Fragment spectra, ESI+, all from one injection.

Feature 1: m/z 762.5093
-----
121.101 = 49 C9H13+
131.085 = 36
133.099 = 32
147.117 = 39
149.131 = 32
184.073 = 597 C5H15NO4P+
185.077 = 49
201.164 = 33
263.236 = 38
306.279 = 33
328.264 = 43 C22H34NO+
335.259 = 97 C21H35O3+
336.257 = 32
337.274 = 217 C21H37O3+
338.279 = 61
391.289 = 36
621.491 = 999 C41H65O4+
622.492 = 559
623.497 = 133
705.486 = 48 C41H70O7P+
706.485 = 32
759.021 = 40
-----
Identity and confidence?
Ion formula C43H73NO8P+; adduct and structure open. Retention 10.0 min.

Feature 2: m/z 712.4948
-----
184.073 = 999 C5H15NO4P+
185.078 = 59
571.474 = 607 C37H63O4+
572.475 = 206
573.485 = 41 C37H65O4+
575.444 = 60 C32H64O6P+
-----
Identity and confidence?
Formula only (level 4): ion C39H71NO8P+; adduct uncertain. Retention 10.0 min.

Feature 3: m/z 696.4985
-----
91.053 = 49 C7H7+
95.084 = 50
105.070 = 57 C8H9+
109.101 = 75 C8H13+
119.085 = 118 C9H11+
121.100 = 50 C9H13+
129.054 = 66 C6H9O3+
131.084 = 70 C10H11+
133.102 = 74 C10H13+
184.073 = 368 C5H15NO4P+
203.180 = 172 C15H23+
238.251 = 103 C16H32N+
251.238 = 189 C17H31O+
264.269 = 63 C18H34N+
269.225 = 63 C20H29+
335.259 = 176 C21H35O3+
336.229 = 267
336.262 = 75
361.275 = 999 C23H37O3+
362.277 = 310
555.482 = 94
556.485 = 68 C33H67NO3P+
-----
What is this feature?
Ion formula C39H71NO7P+; adduct and structure open. Retention 10.4 min.

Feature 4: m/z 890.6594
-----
184.071 = 26
252.269 = 49 C17H34N+
253.272 = 30
264.269 = 999 C18H34N+
265.272 = 209
279.266 = 23
282.278 = 145 C18H36NO+
283.283 = 28
518.531 = 61 C35H68NO+
519.534 = 30
530.533 = 167 C36H68NO+
531.536 = 80
532.543 = 21
548.541 = 911 C36H70NO2+
549.545 = 365
550.547 = 84
583.511 = 28
584.508 = 25
710.596 = 22
872.649 = 196 C48H90NO12+
873.650 = 117 C48H91NO12+•
874.658 = 25
-----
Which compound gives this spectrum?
Ion C48H92NO13+, likely [M+H]+ of C48H91NO13; structure open. Class: Sphingolipids. Retention 10.7 min.

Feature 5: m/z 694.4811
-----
107.086 = 46 C8H11+
117.069 = 74 C9H9+
119.087 = 117
131.084 = 165
135.117 = 63 C10H15+
145.101 = 78 C11H13+
159.118 = 64 C12H15+
161.132 = 68 C12H17+
184.072 = 394 C5H15NO4P+
201.165 = 84 C15H21+
238.253 = 110 C16H32N+
251.239 = 238
267.212 = 67 C20H27+
328.263 = 58 C22H34NO+
336.230 = 249
337.233 = 82
359.259 = 999 C23H35O3+
360.263 = 299
410.270 = 46
514.458 = 82
553.464 = 100 C37H61O3+
638.450 = 131 C36H65NO6P+
-----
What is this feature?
Ion formula C39H69NO7P+; adduct and structure open. Retention 9.9 min.

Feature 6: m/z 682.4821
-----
107.084 = 80
119.085 = 79 C9H11+
121.100 = 50 C9H13+
133.099 = 71
135.115 = 44
184.073 = 250 C5H15NO4P+
203.179 = 109 C15H23+
224.239 = 118
237.224 = 165
238.226 = 71
269.230 = 48
322.215 = 292
330.279 = 52 C22H36NO+
340.358 = 548 C22H46NO+
341.363 = 140
342.368 = 47
361.232 = 91
361.276 = 999
362.278 = 279
363.279 = 53
396.251 = 62 C18H39NO6P+
541.461 = 90 C36H61O3+
-----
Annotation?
Ion formula C38H69NO7P+; adduct and structure open. Class: Glycerophospholipids. Retention 10.0 min.

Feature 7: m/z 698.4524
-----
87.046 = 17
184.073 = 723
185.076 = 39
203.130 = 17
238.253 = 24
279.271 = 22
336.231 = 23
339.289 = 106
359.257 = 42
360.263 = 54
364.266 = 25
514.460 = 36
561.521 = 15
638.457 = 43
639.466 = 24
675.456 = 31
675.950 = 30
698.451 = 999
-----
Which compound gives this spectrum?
Unassigned. Retention 10.0 min.

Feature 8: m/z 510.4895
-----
95.086 = 20
224.239 = 52
225.240 = 20
236.239 = 569
237.240 = 140
238.247 = 24
250.253 = 52 C17H32N+
252.268 = 123 C17H34N+
253.275 = 22
254.248 = 130 C16H32NO+
255.253 = 33
264.269 = 999 C18H34N+
265.273 = 229
282.281 = 185
283.279 = 33
474.465 = 25
492.480 = 53 C32H62NO2+
493.483 = 24
507.331 = 60
508.333 = 40
508.545 = 76
-----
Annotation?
Fragments are those of a ceramide. Mass fits Cer 32:1;O2, C32H63NO3, as [M+H]+. Retention 10.8 min.

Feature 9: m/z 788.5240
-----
81.070 = 30
91.054 = 31
105.072 = 25
107.086 = 27
119.086 = 62 C9H11+
133.102 = 43 C10H13+
145.103 = 25
147.118 = 35
184.073 = 456 C5H15NO4P+
185.076 = 27
203.180 = 147 C15H23+
269.226 = 40
330.281 = 78 C22H36NO+
361.274 = 308 C23H37O3+
362.279 = 92
415.287 = 28
647.505 = 999 C43H67O4+
648.508 = 480
649.514 = 125
785.574 = 26
786.540 = 64
788.526 = 34 C45H75NO8P+ precursor
-----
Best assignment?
Ion formula C45H75NO8P+; adduct and structure open. Retention 10.3 min.

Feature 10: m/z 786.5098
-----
184.073 = 999 C5H15NO4P+
185.076 = 73
201.166 = 23
203.181 = 29
330.281 = 22
359.256 = 65 C23H35O3+
361.273 = 73 C23H37O3+
645.490 = 383 C43H65O4+
646.493 = 170
647.492 = 57
784.586 = 92
-----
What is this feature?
Ion formula C45H73NO8P+; adduct and structure open. Retention 9.9 min.

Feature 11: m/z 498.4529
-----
85.028 = 402 C4H5O2+
86.034 = 50
144.102 = 164 C7H14NO2+
439.379 = 106 C27H51O4+
495.572 = 134
496.539 = 57
498.455 = 999 C30H60NO4+ precursor
-----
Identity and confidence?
[M+H]+ of CAR 23:0, C30H59NO4 (rule-based lipid annotation). The spectrum gives chain length, not branching or attachment site. Retention 9.9 min.

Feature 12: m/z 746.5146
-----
95.086 = 27
107.087 = 24
121.100 = 43 C9H13+
133.099 = 25
171.117 = 23
184.073 = 999 C5H15NO4P+
185.075 = 139
186.080 = 27
201.165 = 28
262.255 = 40
263.261 = 29
337.276 = 27
359.259 = 244 C23H35O3+
360.259 = 90
361.272 = 30
388.259 = 76 C20H39NO4P+
389.265 = 26
603.534 = 54 C39H71O4+
604.545 = 29
605.503 = 50 C38H70O3P+
606.492 = 26
743.585 = 47
-----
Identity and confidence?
Ion formula C43H73NO7P+; adduct and structure open. Retention 10.4 min.

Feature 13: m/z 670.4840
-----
184.073 = 999 C5H15NO4P+
251.238 = 81 C17H31O+
335.260 = 603
336.230 = 100
336.262 = 156
337.278 = 51
529.473 = 50 C32H66O3P+
622.020 = 47
667.114 = 48
667.407 = 188
668.411 = 136
-----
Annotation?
Best ion formula, uncertain: C37H69NO7P+. Retention 10.1 min.

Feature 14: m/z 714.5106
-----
121.100 = 22
123.117 = 29
135.117 = 35
164.007 = 26
184.071 = 68
219.212 = 23
237.220 = 38
263.236 = 68 C18H31O+
306.272 = 42
311.256 = 30
337.275 = 33
573.489 = 999 C37H65O4+
574.492 = 435
575.495 = 84
675.435 = 40
711.429 = 103
712.428 = 49
-----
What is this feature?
Ion formula C39H73NO8P+; adduct and structure open. Retention 10.6 min.

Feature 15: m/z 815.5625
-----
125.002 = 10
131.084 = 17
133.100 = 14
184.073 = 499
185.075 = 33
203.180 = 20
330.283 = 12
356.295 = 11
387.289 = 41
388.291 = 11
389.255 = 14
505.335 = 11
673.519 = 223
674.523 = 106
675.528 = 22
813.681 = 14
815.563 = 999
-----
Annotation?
Unknown. Retention 10.3 min.

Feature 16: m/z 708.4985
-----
107.086 = 49 C8H11+
109.102 = 39
117.070 = 46 C9H9+
119.085 = 35
121.102 = 66
129.055 = 72 C6H9O3+
131.084 = 60
133.102 = 43 C10H13+
145.101 = 54 C11H13+
147.118 = 36
159.119 = 41
173.132 = 39
184.073 = 174 C5H15NO4P+
201.163 = 54 C15H21+
252.266 = 107 C17H34N+
265.254 = 155
350.246 = 237
359.259 = 999 C23H35O3+
360.263 = 259
424.281 = 47 C20H43NO6P+
567.478 = 118 C38H63O3+
568.486 = 44 C34H67NO3P+
-----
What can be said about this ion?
Ion formula C40H71NO7P+; adduct and structure open. Retention 10.3 min.

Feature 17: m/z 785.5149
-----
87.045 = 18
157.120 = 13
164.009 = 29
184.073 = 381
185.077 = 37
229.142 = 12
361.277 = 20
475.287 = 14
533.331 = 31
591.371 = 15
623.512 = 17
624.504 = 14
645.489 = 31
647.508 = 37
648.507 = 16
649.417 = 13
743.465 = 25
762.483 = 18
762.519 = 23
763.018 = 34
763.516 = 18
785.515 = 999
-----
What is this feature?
Not annotated. Retention 10.4 min.

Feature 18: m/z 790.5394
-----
95.086 = 22
119.085 = 21
123.119 = 25
133.101 = 35
164.009 = 30
184.072 = 174 C5H15NO4P+
201.162 = 28
263.238 = 28
306.280 = 23
337.280 = 27
356.294 = 46 C24H38NO+
387.292 = 37
646.493 = 47 C39H69NO4P+
647.491 = 26
649.520 = 999 C43H69O4+
650.523 = 450
651.526 = 102
652.535 = 22
744.464 = 20
787.033 = 31
787.512 = 59
788.509 = 33
-----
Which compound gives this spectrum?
Ion formula C45H77NO8P+; adduct and structure open. Retention 10.6 min.

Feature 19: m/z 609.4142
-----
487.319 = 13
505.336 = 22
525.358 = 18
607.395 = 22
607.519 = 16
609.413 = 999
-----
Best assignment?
No confident match or formula. Retention 11.0 min.

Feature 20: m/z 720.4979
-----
95.085 = 62 C7H11+
105.070 = 54 C8H9+
109.101 = 88 C8H13+
119.085 = 73 C9H11+
129.055 = 62 C6H9O3+
133.101 = 91 C10H13+
135.115 = 63 C10H15+
145.101 = 60 C11H13+
159.116 = 53 C12H15+
184.073 = 480 C5H15NO4P+
201.164 = 58 C15H21+
264.266 = 89 C18H34N+
277.254 = 72
359.258 = 999 C23H35O3+
360.262 = 325
361.275 = 106
362.246 = 168
363.249 = 66
385.274 = 97
436.282 = 69 C21H43NO6P+
540.478 = 70 C36H62NO2+
579.480 = 120 C39H63O3+
-----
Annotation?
Ion formula C41H71NO7P+; adduct and structure open. Class: Glycerophospholipids. Retention 10.2 min.

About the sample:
Source given for the study: food metagenome
Acquired on: maXis
Material: Beef_steaks_and_meat_raw
Setting: solid material, frozen
Extract: ethanol-water (19:1)
Method: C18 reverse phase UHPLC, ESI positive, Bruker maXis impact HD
Project: GFOP - Food - Beverage - Data set 1
Keywords: GFOP, Food, Beverage, FoodOmics, untargeted metabolomics
